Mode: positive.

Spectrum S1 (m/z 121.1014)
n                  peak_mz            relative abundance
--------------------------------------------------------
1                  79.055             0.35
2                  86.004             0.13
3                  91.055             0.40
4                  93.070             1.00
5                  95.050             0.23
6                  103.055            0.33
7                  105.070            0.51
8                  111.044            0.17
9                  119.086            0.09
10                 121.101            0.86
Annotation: The ion is C9H13+. (p = 1.00). RT 9.5 min.
Fragment ions: 79.055: C6H7+ (C3H6 lost); 91.055: C7H7+ (C2H6 lost); 93.070: C7H9+ (C2H4 lost); 105.070: C8H9+ (CH4 lost); 121.101: precursor
Structure candidates for C9H14O [M+H-H2O]+, most likely first: 0.06 2-methylocta-3,5,7-trien-2-ol, C=CC=CC=CC(C)(C)O; 0.06 nona-3,5,7-trien-2-ol, CC=CC=CC=CC(C)O; 0.04 2,6-dimethylhept-5-en-3-yn-2-ol, CC(C)=CC#CC(C)(C)O; 0.84 other

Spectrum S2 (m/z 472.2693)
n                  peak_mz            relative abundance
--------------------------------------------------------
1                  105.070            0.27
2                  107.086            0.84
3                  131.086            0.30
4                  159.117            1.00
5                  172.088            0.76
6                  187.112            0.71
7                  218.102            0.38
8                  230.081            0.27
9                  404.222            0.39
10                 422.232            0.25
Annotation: The ion is C27H38NO6+. (p = 0.97). RT 9.6 min.
Fragment ions: 105.070: C8H9+; 107.086: C8H11+; 131.086: C10H11+; 159.117: C12H15+; 172.088: C12H12O+•; 187.112: C13H15O+; 218.102: C9H16NO5+; 230.081: C13H12NO3+; 404.222: C26H30NO3+ (CH8O3 lost)

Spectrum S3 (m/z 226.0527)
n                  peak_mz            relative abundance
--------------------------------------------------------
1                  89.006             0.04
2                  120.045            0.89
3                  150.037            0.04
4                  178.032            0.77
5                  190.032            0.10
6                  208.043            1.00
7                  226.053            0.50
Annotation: C10H12NO3S+; most likely C10H11NO3S as [M+H]+. No structure assigned. (p = 0.96). RT 9.4 min.
Fragment ions: 89.006: C3H5OS+; 120.045: C7H6NO+; 150.037: C8H8NS+ (C2H4O3 lost); 178.032: C9H8NOS+ (CH4O2 lost); 190.032: C10H8NOS+ (2 H2O lost); 208.043: C10H10NO2S+ (H2O lost); 226.053: precursor
Structure candidates for C10H11NO3S [M+H]+, most likely first: 0.05 OCC1N=C(c2ccccc2O)SC1O (in silico); 0.04 Oc1ccccc1C1=NC(C(O)O)CS1 (in silico); 0.03 OCC1(O)CSC(c2ccccc2O)=N1 (in silico); 0.88 other

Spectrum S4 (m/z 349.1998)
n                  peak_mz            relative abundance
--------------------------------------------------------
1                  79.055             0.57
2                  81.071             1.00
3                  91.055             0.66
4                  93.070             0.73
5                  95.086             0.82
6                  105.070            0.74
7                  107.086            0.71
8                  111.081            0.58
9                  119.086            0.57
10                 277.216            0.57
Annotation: Level 4: C20H28O5 | [M+H]+. RT 9.5 min.
Fragment ions: 79.055: C6H7+; 81.071: C6H9+; 91.055: C7H7+; 93.070: C7H9+; 95.086: C7H11+; 105.070: C8H9+; 107.086: C8H11+; 111.081: C7H11O+; 119.086: C9H11+

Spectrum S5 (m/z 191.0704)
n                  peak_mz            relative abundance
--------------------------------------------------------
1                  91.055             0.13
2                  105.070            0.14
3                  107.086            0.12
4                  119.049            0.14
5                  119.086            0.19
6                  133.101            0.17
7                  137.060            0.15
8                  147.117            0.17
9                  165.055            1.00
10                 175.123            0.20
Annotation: The ion is C11H11O3+. (p = 1.00). RT 9.6 min.
Fragment ions: 91.055: C7H7+; 105.070: C8H9+ (C3H2O3 lost); 107.086: C8H11+ (C3O3 lost); 119.049: C8H7O+ (C3H4O2 lost); 119.086: C9H11+ (C2O3 lost); 137.060: C8H9O2+ (C3H2O lost); 165.055: C9H9O3+ (C2H2 lost)

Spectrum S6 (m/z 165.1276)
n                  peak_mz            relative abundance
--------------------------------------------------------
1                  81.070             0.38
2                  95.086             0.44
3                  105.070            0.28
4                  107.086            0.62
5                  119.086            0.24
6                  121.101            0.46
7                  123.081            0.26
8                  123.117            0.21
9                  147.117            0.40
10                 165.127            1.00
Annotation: The ion is C11H17O+. (p = 1.00). RT 9.4 min.
Fragment ions: 81.070: C6H9+ (C5H8O lost); 95.086: C7H11+ (C4H6O lost); 105.070: C8H9+ (C3H8O lost); 107.086: C8H11+ (C3H6O lost); 119.086: C9H11+ (C2H6O lost); 121.101: C9H13+ (C2H4O lost); 123.081: C8H11O+ (C3H6 lost); 123.117: C9H15+ (C2H2O lost); 147.117: C11H15+ (H2O lost); 165.127: precursor

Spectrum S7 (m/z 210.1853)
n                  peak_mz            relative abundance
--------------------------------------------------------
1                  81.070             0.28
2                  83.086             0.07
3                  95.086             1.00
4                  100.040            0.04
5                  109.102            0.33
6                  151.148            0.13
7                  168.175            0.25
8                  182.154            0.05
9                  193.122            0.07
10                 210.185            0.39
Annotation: C13H24NO+; most likely C13H23NO as [M+H]+. No structure assigned. (p = 0.82). RT 9.5 min.
Fragment ions: 81.070: C6H9+; 83.086: C6H11+; 95.086: C7H11+; 109.102: C8H13+; 151.148: C11H19+ (C2H5NO lost); 168.175: C11H22N+ (C2H2O lost); 182.154: C11H20NO+ (C2H4 lost); 210.185: precursor
Structure candidates for C13H23NO [M+H]+, most likely first: 0.47 N-[(2E,4E)-undeca-2,4-dienyl]acetamide, CCCCCCC=CC=CCNC(C)=O; 0.53 other

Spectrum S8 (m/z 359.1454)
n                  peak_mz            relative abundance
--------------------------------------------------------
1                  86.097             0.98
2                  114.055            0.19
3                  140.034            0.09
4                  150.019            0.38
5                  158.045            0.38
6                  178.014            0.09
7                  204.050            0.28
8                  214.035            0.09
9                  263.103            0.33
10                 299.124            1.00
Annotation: C15H23N2O8+; most likely C15H22N2O8 as [M+H]+. No structure assigned. (p = 0.94). RT 9.5 min.
Fragment ions: 86.097: C5H12N+; 114.055: C5H8NO2+; 140.034: C6H6NO3+; 150.019: C7H4NO3+; 158.045: C6H8NO4+; 204.050: C7H10NO6+; 214.035: C8H8NO6+; 263.103: C13H15N2O4+ (C2H8O4 lost); 299.124: C13H19N2O6+ (C2H4O2 lost)

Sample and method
Study organism: Streptomyces
Acquired on: Q Exactive
Study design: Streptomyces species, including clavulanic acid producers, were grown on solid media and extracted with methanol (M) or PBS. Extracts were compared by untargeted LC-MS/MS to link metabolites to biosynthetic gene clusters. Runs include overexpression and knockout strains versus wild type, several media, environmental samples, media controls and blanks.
Extract: methanol
Project: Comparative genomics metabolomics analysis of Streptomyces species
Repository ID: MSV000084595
